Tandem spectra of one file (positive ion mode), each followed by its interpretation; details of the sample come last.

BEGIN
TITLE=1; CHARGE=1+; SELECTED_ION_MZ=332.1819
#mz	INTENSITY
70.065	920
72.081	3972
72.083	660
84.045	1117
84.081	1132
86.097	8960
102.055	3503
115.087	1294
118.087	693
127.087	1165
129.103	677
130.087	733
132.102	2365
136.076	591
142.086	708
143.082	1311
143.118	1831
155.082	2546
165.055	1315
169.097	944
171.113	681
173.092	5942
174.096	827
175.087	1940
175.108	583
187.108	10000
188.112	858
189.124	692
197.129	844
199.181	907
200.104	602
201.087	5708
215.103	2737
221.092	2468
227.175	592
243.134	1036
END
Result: Ion C14H26N3O6+, likely [M+H]+ of C14H25N3O6; structure open. Confidence 0.96. RT = 1.0 min.
Assigned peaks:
  m/z 70.065 C4H8N+
  m/z 72.081 C4H10N+
  m/z 84.045 C4H6NO+
  m/z 84.081 C5H10N+
  m/z 86.097 C5H12N+
  m/z 102.055 C4H8NO2+
  m/z 115.087 C5H11N2O+
  m/z 118.087 C5H12NO2+
  m/z 127.087 C6H11N2O+
  m/z 129.103 C6H13N2O+
  m/z 130.087 C6H12NO2+
  m/z 132.102 C6H14NO2+
  m/z 136.076 C8H10NO+
  m/z 142.086 C7H12NO2+
  m/z 143.082 C6H11N2O2+
  m/z 143.118 C7H15N2O+
  m/z 155.082 C7H11N2O2+
  m/z 165.055 C9H9O3+
  m/z 169.097 C8H13N2O2+
  m/z 171.113 C8H15N2O2+
  m/z 173.092 C7H13N2O3+
  m/z 175.087 C10H11N2O+
  m/z 175.108 C7H15N2O3+
  m/z 187.108 C8H15N2O3+
  m/z 189.124 C8H17N2O3+
  m/z 197.129 C10H17N2O2+
  m/z 199.181 C11H23N2O+
  m/z 200.104 C8H14N3O3+
  m/z 201.087 C8H13N2O4+
  m/z 215.103 C9H15N2O4+
  m/z 221.092 C11H13N2O3+
  m/z 227.175 C12H23N2O2+
  m/z 243.134 C11H19N2O4+ (C3H7NO2 lost)
Chance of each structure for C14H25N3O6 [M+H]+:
  Asp-Val-Val, CC(C)C(NC(=O)C(NC(=O)C(N)CC(=O)O)C(C)C)C(=O)O, p=0.14
  none of these, p=0.86

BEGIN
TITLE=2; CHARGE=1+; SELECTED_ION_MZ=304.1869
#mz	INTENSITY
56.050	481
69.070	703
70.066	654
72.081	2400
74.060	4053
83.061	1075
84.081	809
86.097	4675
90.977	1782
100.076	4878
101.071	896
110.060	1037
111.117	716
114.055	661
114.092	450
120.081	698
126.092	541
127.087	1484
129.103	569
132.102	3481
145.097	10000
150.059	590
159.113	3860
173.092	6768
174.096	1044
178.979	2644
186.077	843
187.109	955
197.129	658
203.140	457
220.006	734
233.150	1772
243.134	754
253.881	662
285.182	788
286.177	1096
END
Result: Ion C13H26N3O5+, likely [M+H]+ of C13H25N3O5; structure open. Class: Polypeptides. Confidence 0.96. RT = 1.0 min.
Assigned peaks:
  m/z 56.050 C3H6N+
  m/z 69.070 C5H9+
  m/z 70.066 C4H8N+
  m/z 72.081 C4H10N+
  m/z 74.060 C3H8NO+
  m/z 83.061 C4H7N2+
  m/z 84.081 C5H10N+
  m/z 86.097 C5H12N+
  m/z 100.076 C5H10NO+
  m/z 101.071 C4H9N2O+
  m/z 110.060 C6H8NO+
  m/z 111.117 C8H15+
  m/z 114.055 C5H8NO2+
  m/z 114.092 C6H12NO+
  m/z 120.081 C8H10N+
  m/z 126.092 C7H12NO+
  m/z 127.087 C6H11N2O+
  m/z 129.103 C6H13N2O+
  m/z 132.102 C6H14NO2+
  m/z 145.097 C6H13N2O2+
  m/z 159.113 C7H15N2O2+
  m/z 173.092 C7H13N2O3+
  m/z 186.077 C8H12NO4+
  m/z 187.109 C8H15N2O3+
  m/z 197.129 C10H17N2O2+
  m/z 203.140 C9H19N2O3+
  m/z 233.150 C10H21N2O4+ (C3H5NO lost)
  m/z 243.134 C11H19N2O4+ (C2H7NO lost)
  m/z 286.177 C13H24N3O4+ (H2O lost)
Chance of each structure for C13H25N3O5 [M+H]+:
  Ala-Thr-Leu, CC(C)CC(NC(=O)C(NC(=O)C(C)N)C(C)O)C(=O)O, p=0.10
  Thr-Ala-Leu, CC(C)CC(NC(=O)C(C)NC(=O)C(N)C(C)O)C(=O)O, p=0.06
  Ala-Thr-Ile, CCC(C)C(NC(=O)C(NC(=O)C(C)N)C(C)O)C(=O)O, p=0.04
  none of these, p=0.80

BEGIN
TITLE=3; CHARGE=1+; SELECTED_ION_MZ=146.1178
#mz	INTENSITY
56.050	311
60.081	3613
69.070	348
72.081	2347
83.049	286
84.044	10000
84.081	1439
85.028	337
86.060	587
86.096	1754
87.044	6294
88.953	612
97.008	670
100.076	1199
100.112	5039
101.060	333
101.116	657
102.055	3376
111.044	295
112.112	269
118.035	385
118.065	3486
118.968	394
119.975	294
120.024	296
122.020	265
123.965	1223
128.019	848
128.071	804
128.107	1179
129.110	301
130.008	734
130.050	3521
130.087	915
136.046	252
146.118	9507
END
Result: The ion is C7H16NO2+. Confidence 1.00. RT = 1.0 min.
Assigned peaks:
  m/z 60.081 C3H10N+ (C4H6O2 lost)
  m/z 72.081 C4H10N+ (C3H6O2 lost)
  m/z 84.044 C4H6NO+ (C3H10O lost)
  m/z 84.081 C5H10N+ (C2H6O2 lost)
  m/z 86.060 C4H8NO+ (C3H8O lost)
  m/z 86.096 C5H12N+ (C2H4O2 lost)
  m/z 87.044 C4H7O2+ (C3H9N lost)
  m/z 100.076 C5H10NO+ (C2H6O lost)
  m/z 100.112 C6H14N+ (CH2O2 lost)
  m/z 102.055 C4H8NO2+ (C3H8 lost)
  m/z 128.107 C7H14NO+ (H2O lost)
  m/z 130.087 C6H12NO2+ (CH4 lost)
  m/z 146.118 C7H16NO2+ (precursor)

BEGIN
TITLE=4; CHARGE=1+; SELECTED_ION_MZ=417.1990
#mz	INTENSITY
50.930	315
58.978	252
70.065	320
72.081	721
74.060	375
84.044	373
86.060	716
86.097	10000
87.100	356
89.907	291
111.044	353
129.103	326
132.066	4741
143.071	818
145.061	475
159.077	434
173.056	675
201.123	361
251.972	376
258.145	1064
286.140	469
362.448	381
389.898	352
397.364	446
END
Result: Ion C17H29N4O8+, likely [M+H]+ of C17H28N4O8; structure open. Confidence 0.97. RT = 1.1 min.
Assigned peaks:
  m/z 72.081 C4H10N+
  m/z 86.060 C4H8NO+
  m/z 86.097 C5H12N+
  m/z 132.066 C5H10NO3+
  m/z 143.071 C7H11O3+
  m/z 145.061 C5H9N2O3+
  m/z 159.077 C6H11N2O3+
  m/z 173.056 C6H9N2O4+
  m/z 258.145 C11H20N3O4+
  m/z 286.140 C12H20N3O5+
Chance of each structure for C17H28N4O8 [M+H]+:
  CCC(C)C(NC(=O)C(CC(=O)O)NC(=O)CN)C(=O)N1CC(O)CC1C(=O)O (in silico), p=0.15
  CC(C)CC(NC(=O)C(CC(=O)O)NC(=O)CN)C(=O)N1CC(O)CC1C(=O)O (in silico), p=0.04
  none of these, p=0.81

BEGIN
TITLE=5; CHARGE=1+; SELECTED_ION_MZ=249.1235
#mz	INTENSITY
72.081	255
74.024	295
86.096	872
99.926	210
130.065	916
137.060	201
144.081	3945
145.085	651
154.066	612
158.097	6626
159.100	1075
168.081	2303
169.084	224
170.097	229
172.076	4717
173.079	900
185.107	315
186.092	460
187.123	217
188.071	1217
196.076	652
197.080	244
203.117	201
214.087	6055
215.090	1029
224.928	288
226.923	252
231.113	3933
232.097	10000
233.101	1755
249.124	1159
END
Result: Ion C13H17N2O3+, likely [M+H]+ of C13H16N2O3; structure open. Confidence 0.79. RT = 1.2 min.
Assigned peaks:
  m/z 86.096 C5H12N+
  m/z 130.065 C9H8N+
  m/z 144.081 C10H10N+
  m/z 154.066 C11H8N+ (C2H9NO3 lost)
  m/z 158.097 C11H12N+ (C2H5NO3 lost)
  m/z 168.081 C12H10N+ (CH7NO3 lost)
  m/z 172.076 C11H10NO+ (C2H7NO2 lost)
  m/z 186.092 C12H12NO+ (CH5NO2 lost)
  m/z 188.071 C11H10NO2+ (C2H7NO lost)
  m/z 196.076 C13H10NO+ (2 H2O + NH3 lost)
  m/z 214.087 C13H12NO2+ (H2O + NH3 lost)
  m/z 231.113 C13H15N2O2+ (H2O lost)
  m/z 232.097 C13H14NO3+ (NH3 lost)
  m/z 249.124 C13H17N2O3+ (precursor)
Chance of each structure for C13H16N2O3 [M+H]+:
  2-amino-3-[2-(2-hydroxyethyl)-1H-indol-3-yl]propanoic acid, NC(Cc1c(CCO)[nH]c2ccccc12)C(=O)O, p=0.19
  NC(CC12OCCC1Nc1ccccc12)C(=O)O, p=0.03
  NC(CC12CCOC1Nc1ccccc12)C(=O)O, p=0.03
  none of these, p=0.75

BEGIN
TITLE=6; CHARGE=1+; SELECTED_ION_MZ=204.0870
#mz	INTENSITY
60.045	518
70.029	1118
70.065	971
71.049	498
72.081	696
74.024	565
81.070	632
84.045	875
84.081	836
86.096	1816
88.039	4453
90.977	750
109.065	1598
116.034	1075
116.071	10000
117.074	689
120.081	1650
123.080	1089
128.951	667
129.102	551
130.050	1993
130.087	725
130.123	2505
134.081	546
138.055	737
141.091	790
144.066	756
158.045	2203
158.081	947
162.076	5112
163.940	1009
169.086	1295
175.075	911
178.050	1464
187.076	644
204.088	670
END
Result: The ion is C8H14NO5+. Class: Carboxylic acids and derivatives. Confidence 1.00. RT = 0.9 min.
Assigned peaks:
  m/z 60.045 C2H6NO+
  m/z 70.029 C3H4NO+
  m/z 70.065 C4H8N+
  m/z 71.049 C4H7O+
  m/z 72.081 C4H10N+
  m/z 74.024 C2H4NO2+
  m/z 81.070 C6H9+
  m/z 84.045 C4H6NO+
  m/z 84.081 C5H10N+
  m/z 86.096 C5H12N+
  m/z 88.039 C3H6NO2+
  m/z 109.065 C7H9O+ (CH5NO4 lost)
  m/z 116.034 C4H6NO3+ (C4H8O2 lost)
  m/z 116.071 C5H10NO2+ (C3H4O3 lost)
  m/z 130.050 C5H8NO3+ (C3H6O2 lost)
  m/z 130.087 C6H12NO2+ (C2H2O3 lost)
  m/z 134.081 C5H12NO3+ (C3H2O2 lost)
  m/z 138.055 C7H8NO2+ (CH6O3 lost)
  m/z 144.066 C6H10NO3+ (C2H4O2 lost)
  m/z 158.045 C6H8NO4+ (C2H6O lost)
  m/z 158.081 C7H12NO3+ (CH2O2 lost)
  m/z 162.076 C6H12NO4+ (C2H2O lost)
  m/z 204.088 C8H14NO5+ (precursor)

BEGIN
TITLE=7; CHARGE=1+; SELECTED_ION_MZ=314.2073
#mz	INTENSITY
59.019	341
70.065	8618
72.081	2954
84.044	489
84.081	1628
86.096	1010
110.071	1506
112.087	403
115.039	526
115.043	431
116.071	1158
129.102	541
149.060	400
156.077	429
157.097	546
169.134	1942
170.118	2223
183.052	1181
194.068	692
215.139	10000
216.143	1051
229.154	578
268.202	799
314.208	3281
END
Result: Ion C15H28N3O4+, likely [M+H]+ of C15H27N3O4; structure open. Confidence 0.92. RT = 1.1 min.
Assigned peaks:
  m/z 70.065 C4H8N+
  m/z 72.081 C4H10N+
  m/z 84.044 C4H6NO+
  m/z 84.081 C5H10N+
  m/z 86.096 C5H12N+
  m/z 110.071 C5H8N3+
  m/z 112.087 C5H10N3+
  m/z 115.039 C5H7O3+
  m/z 116.071 C5H10NO2+
  m/z 129.102 C6H13N2O+
  m/z 149.060 C9H9O2+
  m/z 156.077 C6H10N3O2+
  m/z 157.097 C7H13N2O2+
  m/z 169.134 C9H17N2O+
  m/z 170.118 C9H16NO2+
  m/z 215.139 C10H19N2O3+ (C5H9NO lost)
  m/z 229.154 C11H21N2O3+ (C4H7NO lost)
  m/z 268.202 C14H26N3O2+ (CH2O2 lost)
  m/z 314.208 C15H28N3O4+ (precursor)

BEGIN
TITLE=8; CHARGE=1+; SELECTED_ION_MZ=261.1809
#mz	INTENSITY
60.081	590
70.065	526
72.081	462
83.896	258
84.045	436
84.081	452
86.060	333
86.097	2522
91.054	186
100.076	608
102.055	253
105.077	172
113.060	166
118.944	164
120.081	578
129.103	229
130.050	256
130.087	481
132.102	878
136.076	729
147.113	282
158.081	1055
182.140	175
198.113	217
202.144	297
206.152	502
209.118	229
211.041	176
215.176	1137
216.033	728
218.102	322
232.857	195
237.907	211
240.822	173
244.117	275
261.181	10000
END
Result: The ion is C12H25N2O4+. Class: Carboxylic acids and derivatives. Confidence 0.94. RT = 1.1 min.
Assigned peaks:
  m/z 60.081 C3H10N+
  m/z 70.065 C4H8N+
  m/z 72.081 C4H10N+
  m/z 84.045 C4H6NO+
  m/z 84.081 C5H10N+
  m/z 86.060 C4H8NO+
  m/z 86.097 C5H12N+
  m/z 91.054 C7H7+
  m/z 100.076 C5H10NO+
  m/z 102.055 C4H8NO2+
  m/z 113.060 C6H9O2+
  m/z 120.081 C8H10N+
  m/z 129.103 C6H13N2O+
  m/z 130.050 C5H8NO3+
  m/z 130.087 C6H12NO2+
  m/z 132.102 C6H14NO2+
  m/z 136.076 C8H10NO+
  m/z 147.113 C6H15N2O2+
  m/z 158.081 C7H12NO3+
  m/z 198.113 C10H16NO3+ (C2H9NO lost)
  m/z 202.144 C10H20NO3+ (C2H5NO lost)
  m/z 215.176 C11H23N2O2+ (CH2O2 lost)
  m/z 261.181 C12H25N2O4+ (precursor)

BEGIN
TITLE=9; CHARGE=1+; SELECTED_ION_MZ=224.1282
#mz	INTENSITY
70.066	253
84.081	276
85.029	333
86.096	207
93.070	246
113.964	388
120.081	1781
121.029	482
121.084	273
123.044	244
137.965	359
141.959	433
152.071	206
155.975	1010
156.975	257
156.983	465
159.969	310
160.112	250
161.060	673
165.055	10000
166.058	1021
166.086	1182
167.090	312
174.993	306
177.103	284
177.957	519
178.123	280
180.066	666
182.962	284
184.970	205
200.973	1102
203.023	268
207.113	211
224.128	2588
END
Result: The ion is C12H18NO3+. Confidence 0.98. RT = 0.9 min.
Assigned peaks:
  m/z 120.081 C8H10N+
  m/z 121.029 C7H5O2+
  m/z 161.060 C10H9O2+ (C2H9NO lost)
  m/z 165.055 C9H9O3+ (C3H9N lost)
  m/z 166.086 C9H12NO2+ (C3H6O lost)
  m/z 180.066 C9H10NO3+ (C3H8 lost)
  m/z 224.128 C12H18NO3+ (precursor)

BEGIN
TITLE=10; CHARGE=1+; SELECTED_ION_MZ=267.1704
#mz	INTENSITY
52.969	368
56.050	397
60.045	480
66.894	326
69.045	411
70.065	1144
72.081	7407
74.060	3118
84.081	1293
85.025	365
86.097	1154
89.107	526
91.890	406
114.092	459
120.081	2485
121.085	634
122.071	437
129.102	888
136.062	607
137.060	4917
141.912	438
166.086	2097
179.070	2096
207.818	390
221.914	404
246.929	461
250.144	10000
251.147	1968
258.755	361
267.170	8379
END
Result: The ion is C14H23N2O3+. Confidence 1.00. RT = 1.1 min.
Assigned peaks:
  m/z 60.045 C2H6NO+
  m/z 69.045 C3H5N2+
  m/z 70.065 C4H8N+
  m/z 72.081 C4H10N+
  m/z 74.060 C3H8NO+
  m/z 84.081 C5H10N+
  m/z 86.097 C5H12N+
  m/z 89.107 C4H13N2+
  m/z 114.092 C6H12NO+
  m/z 120.081 C8H10N+
  m/z 129.102 C6H13N2O+
  m/z 137.060 C8H9O2+
  m/z 166.086 C9H12NO2+
  m/z 179.070 C10H11O3+ (C4H12N2 lost)
  m/z 250.144 C14H20NO3+ (NH3 lost)
  m/z 267.170 C14H23N2O3+ (precursor)

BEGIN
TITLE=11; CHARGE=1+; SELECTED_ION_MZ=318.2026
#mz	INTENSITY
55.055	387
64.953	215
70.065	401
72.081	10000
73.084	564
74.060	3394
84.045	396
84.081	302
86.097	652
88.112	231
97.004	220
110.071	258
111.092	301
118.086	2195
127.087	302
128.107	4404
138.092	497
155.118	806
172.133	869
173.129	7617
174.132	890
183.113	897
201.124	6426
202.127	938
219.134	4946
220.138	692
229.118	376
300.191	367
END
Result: Ion C14H28N3O5+, likely [M+H]+ of C14H27N3O5; structure open. Confidence 1.00. RT = 1.3 min.
Assigned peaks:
  m/z 70.065 C4H8N+
  m/z 72.081 C4H10N+
  m/z 74.060 C3H8NO+
  m/z 86.097 C5H12N+
  m/z 118.086 C5H12NO2+
  m/z 128.107 C7H14NO+
  m/z 138.092 C8H12NO+
  m/z 155.118 C8H15N2O+
  m/z 172.133 C9H18NO2+
  m/z 173.129 C8H17N2O2+
  m/z 183.113 C9H15N2O2+
  m/z 201.124 C9H17N2O3+
  m/z 219.134 C9H19N2O4+ (C5H9NO lost)
Chance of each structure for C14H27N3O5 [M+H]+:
  Val-Thr-Val, CC(C)C(N)C(=O)NC(C(=O)NC(C(=O)O)C(C)C)C(C)O, p=0.49
  none of these, p=0.51

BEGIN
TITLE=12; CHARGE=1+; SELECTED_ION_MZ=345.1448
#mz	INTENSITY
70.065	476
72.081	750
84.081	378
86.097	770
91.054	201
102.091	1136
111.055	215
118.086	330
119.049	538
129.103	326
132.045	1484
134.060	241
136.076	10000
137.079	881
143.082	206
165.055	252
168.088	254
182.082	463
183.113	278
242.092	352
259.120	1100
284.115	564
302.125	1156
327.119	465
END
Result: Level 3: C18H20N2O5 | [M+H]+ | Tyr-Tyr or isomer | NC(Cc1ccc(O)cc1)C(=O)NC(Cc1ccc(O)cc1)C(=O)O. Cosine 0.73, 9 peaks. RT = 1.0 min.
Assigned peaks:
  m/z 84.081 C5H10N+
  m/z 86.097 C5H12N+
  m/z 91.054 C7H7+
  m/z 102.091 C5H12NO+
  m/z 118.086 C5H12NO2+
  m/z 119.049 C8H7O+
  m/z 129.103 C6H13N2O+
  m/z 136.076 C8H10NO+
  m/z 165.055 C9H9O3+
  m/z 182.082 C9H12NO3+

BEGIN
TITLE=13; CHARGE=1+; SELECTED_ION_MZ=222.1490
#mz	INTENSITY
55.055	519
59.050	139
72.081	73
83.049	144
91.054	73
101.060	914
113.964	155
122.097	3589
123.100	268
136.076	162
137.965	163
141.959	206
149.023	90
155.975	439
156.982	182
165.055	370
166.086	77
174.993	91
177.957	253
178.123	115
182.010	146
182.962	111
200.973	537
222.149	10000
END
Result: The ion is C13H20NO2+. Confidence 0.98. RT = 1.2 min.
Assigned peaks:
  m/z 55.055 C4H7+
  m/z 83.049 C5H7O+
  m/z 101.060 C5H9O2+
  m/z 122.097 C8H12N+
  m/z 136.076 C8H10NO+ (C5H10O lost)
  m/z 222.149 C13H20NO2+ (precursor)

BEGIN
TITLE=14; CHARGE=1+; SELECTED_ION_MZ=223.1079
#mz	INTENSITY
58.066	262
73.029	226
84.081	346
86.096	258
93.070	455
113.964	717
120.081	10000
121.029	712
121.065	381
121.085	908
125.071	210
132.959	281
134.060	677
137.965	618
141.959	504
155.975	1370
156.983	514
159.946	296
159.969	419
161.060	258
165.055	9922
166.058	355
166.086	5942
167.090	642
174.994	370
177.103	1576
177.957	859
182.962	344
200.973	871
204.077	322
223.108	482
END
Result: Level 3: C11H14N2O3 | [M+H]+ | Glycyl-L-phenylalanine or isomer | C(N)C(=O)NC(Cc1ccccc1)C(=O)O. (Carboxylic acids and derivatives). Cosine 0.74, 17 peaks. RT = 0.9 min.
Assigned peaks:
  m/z 58.066 C3H8N+
  m/z 84.081 C5H10N+
  m/z 86.096 C5H12N+
  m/z 93.070 C7H9+
  m/z 120.081 C8H10N+
  m/z 121.065 C8H9O+
  m/z 134.060 C8H8NO+ (C3H7NO2 lost)
  m/z 165.055 C9H9O3+ (C2H6N2 lost)
  m/z 166.086 C9H12NO2+ (C2H3NO lost)
  m/z 177.103 C10H13N2O+ (CH2O2 lost)
  m/z 223.108 C11H15N2O3+ (precursor)

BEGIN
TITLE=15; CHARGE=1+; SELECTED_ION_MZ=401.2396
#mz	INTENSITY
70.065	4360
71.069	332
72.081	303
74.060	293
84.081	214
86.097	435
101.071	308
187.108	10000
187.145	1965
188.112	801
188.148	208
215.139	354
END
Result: Ion C18H33N4O6+, likely [M+H]+ of C18H32N4O6; structure open. Class: Polypeptides. Confidence 0.99. RT = 1.3 min.
Assigned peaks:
  m/z 70.065 C4H8N+
  m/z 86.097 C5H12N+
  m/z 187.108 C8H15N2O3+
  m/z 187.145 C9H19N2O2+
Chance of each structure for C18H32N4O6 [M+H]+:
  CCC(C)C(NC(=O)C(N)C(C)O)C(=O)N1CCCC1C(=O)NC(C)C(=O)O (in silico), p=0.08
  CC(C)CC(NC(=O)C(N)C(C)O)C(=O)N1CCCC1C(=O)NC(C)C(=O)O (in silico), p=0.06
  none of these, p=0.86

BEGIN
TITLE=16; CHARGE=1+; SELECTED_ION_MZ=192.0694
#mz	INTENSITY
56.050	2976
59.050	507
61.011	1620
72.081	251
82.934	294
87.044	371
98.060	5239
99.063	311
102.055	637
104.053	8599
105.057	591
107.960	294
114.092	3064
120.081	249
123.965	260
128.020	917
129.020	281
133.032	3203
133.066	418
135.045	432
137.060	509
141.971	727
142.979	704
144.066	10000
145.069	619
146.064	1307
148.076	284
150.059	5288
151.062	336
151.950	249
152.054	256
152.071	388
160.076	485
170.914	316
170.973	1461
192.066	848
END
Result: [M+H]+, C7H13NO3S, CSCCC(N=C(C)O)C(=O)O, N-acetyl-dl-methionine [level 2] The spectrum does not separate it from CCCC(=O)NC(CS)C(=O)O. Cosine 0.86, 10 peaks. RT = 1.1 min.
Assigned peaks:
  m/z 56.050 C3H6N+
  m/z 61.011 C2H5S+
  m/z 98.060 C5H8NO+ (C2H6O2S lost)
  m/z 102.055 C4H8NO2+ (C3H6OS lost)
  m/z 104.053 C4H10NS+ (C3H4O3 lost)
  m/z 114.092 C6H12NO+ (CH2O2S lost)
  m/z 133.032 C5H9O2S+ (C2H5NO lost)
  m/z 144.066 C6H10NO3+ (CH4S lost)
  m/z 146.064 C6H12NOS+ (CH2O2 lost)
  m/z 150.059 C5H12NO2S+ (C2H2O lost)

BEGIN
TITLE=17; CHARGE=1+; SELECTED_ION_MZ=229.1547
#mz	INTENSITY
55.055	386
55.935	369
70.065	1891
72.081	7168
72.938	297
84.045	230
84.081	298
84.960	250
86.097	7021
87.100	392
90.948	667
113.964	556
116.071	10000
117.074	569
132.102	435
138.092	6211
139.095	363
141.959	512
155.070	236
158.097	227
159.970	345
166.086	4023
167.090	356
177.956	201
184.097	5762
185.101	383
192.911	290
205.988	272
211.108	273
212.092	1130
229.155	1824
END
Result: Ion C11H21N2O3+, likely [M+H]+ of C11H20N2O3; structure open. Class: Carboxylic acids and derivatives. Confidence 0.97. RT = 1.2 min.
Assigned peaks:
  m/z 70.065 C4H8N+
  m/z 72.081 C4H10N+
  m/z 86.097 C5H12N+
  m/z 116.071 C5H10NO2+
  m/z 132.102 C6H14NO2+ (C5H7NO lost)
  m/z 138.092 C8H12NO+ (C3H9NO2 lost)
  m/z 166.086 C9H12NO2+ (C2H9NO lost)
  m/z 184.097 C9H14NO3+ (C2H7N lost)
  m/z 229.155 C11H21N2O3+ (precursor)
Chance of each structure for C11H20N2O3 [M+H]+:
  H-Ile-Pro-OH, CCC(C)C(N)C(=O)N1CCCC1C(=O)O, p=0.09
  Leucylproline, CC(C)CC(N)C(=O)N1CCCC1C(=O)O, p=0.07
  1-[(2S)-2-aminohexanoyl]pyrrolidine-2-carboxylic acid, CCCCC(N)C(=O)N1CCCC1C(=O)O, p=0.04
  none of these, p=0.80

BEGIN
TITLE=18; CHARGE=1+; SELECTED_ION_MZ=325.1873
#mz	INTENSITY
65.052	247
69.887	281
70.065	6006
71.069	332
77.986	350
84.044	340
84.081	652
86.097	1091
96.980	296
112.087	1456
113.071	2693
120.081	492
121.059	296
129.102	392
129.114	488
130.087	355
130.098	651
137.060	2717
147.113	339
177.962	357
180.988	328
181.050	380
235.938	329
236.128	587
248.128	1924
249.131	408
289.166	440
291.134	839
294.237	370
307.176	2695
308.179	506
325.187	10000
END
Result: The ion is C15H25N4O4+. Class: Phenols. Confidence 0.98. RT = 1.1 min.
Assigned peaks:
  m/z 70.065 C4H8N+
  m/z 84.044 C4H6NO+
  m/z 84.081 C5H10N+
  m/z 86.097 C5H12N+
  m/z 112.087 C5H10N3+
  m/z 113.071 C5H9N2O+
  m/z 120.081 C8H10N+
  m/z 129.102 C6H13N2O+
  m/z 129.114 C5H13N4+
  m/z 130.087 C6H12NO2+
  m/z 130.098 C5H12N3O+
  m/z 137.060 C8H9O2+
  m/z 147.113 C6H15N2O2+
  m/z 181.050 C9H9O4+
  m/z 236.128 C13H18NO3+ (C2H7N3O lost)
  m/z 248.128 C14H18NO3+ (CH7N3O lost)
  m/z 289.166 C15H21N4O2+ (2 H2O lost)
  m/z 307.176 C15H23N4O3+ (H2O lost)
  m/z 325.187 C15H25N4O4+ (precursor)
Chance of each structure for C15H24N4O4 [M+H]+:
  COc1cc(CCC(=O)NCCC(O)CNC(=N)N)ccc1O (in silico), p=0.13
  none of these, p=0.87
